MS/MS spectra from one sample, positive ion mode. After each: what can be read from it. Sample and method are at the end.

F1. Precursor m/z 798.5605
large [>50%] | 184.0728 [C5H15NO4P+], 675.5414
medium [15-50%] | 798.5596 [C44H81NO9P+ (precursor)]
small [<15%] | 149.0226, 391.2823 [C24H39O4+], 458.4215, 616.1707, 657.5358, 780.5529 [C44H79NO8P+]
Call: Ion C44H81NO9P+, likely [M+H]+ of C44H80NO9P; structure open. Class: Glycerophospholipids. (p = 0.96). Elutes at 310 s.

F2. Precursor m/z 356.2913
large [>50%] | 284.2931 [C18H38NO+]
medium [15-50%] | 279.0938, 284.2368
small [<15%] | 177.0408, 184.1140, 195.0169, 219.0565, 219.0714, 237.0648, 279.1133, 285.2984, 328.0868, 345.2697, 356.2940 [C22H39NNaO+ (precursor)]
Call: Ion formula C22H39NNaO+; adduct and structure open. Another ion of the same compound would help confirm this. (p = 0.95). Elutes at 207 s.

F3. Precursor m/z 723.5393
large [>50%] | 723.5366 [C39H77N2NaO6P+ (precursor)]
medium [15-50%] | 540.4729, 664.4651 [C36H68NNaO6P+]
small [<15%] | 391.2813, 413.2651, 436.3404, 721.2224
Call: Ion C39H77N2NaO6P+, likely [M+Na]+ of C39H77N2O6P; structure open. Class: Sphingolipids. (p = 0.97). Elutes at 324 s.

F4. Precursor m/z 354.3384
large [>50%] | 313.2703, 319.2996 [C22H39O+], 336.3251 [C22H42NO+], 354.3346 [C22H44NO2+ (precursor)]
medium [15-50%] | 175.1465 [C13H19+], 212.2002 [C13H26NO+], 228.1964 [C13H26NO2+], 301.2874 [C22H37+]
small [<15%] | 57.0723, 133.0995, 137.1321 [C10H17+], 331.2127, 331.2840, 337.3101 [C22H41O2+]
Call: Ion formula C22H44NO2+; adduct and structure open. (p = 1.00). Elutes at 162 s.

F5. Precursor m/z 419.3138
large [>50%] | 149.0225 [C8H5O3+], 419.3131 [C26H43O4+ (precursor)]
small [<15%] | 57.0716, 71.0870, 121.0263, 153.0529, 167.0340 [C8H7O4+], 191.0694 [C11H11O3+], 209.0794 [C11H13O4+], 275.1621 [C17H23O3+], 293.1723 [C17H25O4+], 341.1734, 359.1889, 402.3451
Call: Ion C26H43O4+, likely [M+H]+ of C26H42O4; structure open. Class: Benzene and substituted derivatives. (p = 0.97). Elutes at 308 s.
Structure candidates for C26H42O4 [M+H]+, most likely first: Diisononyl phthalate, CC(C)CCCCCCOC(=O)c1ccccc1C(=O)OCCCCCCC(C)C 30%; Bis(3,5,5-trimethylhexyl) phthalate, CC(CCOC(=O)c1ccccc1C(=O)OCCC(C)CC(C)(C)C)CC(C)(C)C 7%; Dinonyl phthalate, CCCCCCCCCOC(=O)c1ccccc1C(=O)OCCCCCCCCC 4%; Di(2,6-dimethyl-4-heptyl) phthalate, CC(C)CC(CC(C)C)OC(=O)c1ccccc1C(=O)OC(CC(C)C)CC(C)C 3%; something else 56%

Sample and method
Organism or sample type: Homo sapiens
This injection: material: plasma
Data set: Metabolomics Workbench ST000668 - GNPS - Diet manipulation on the lipidome
Accession: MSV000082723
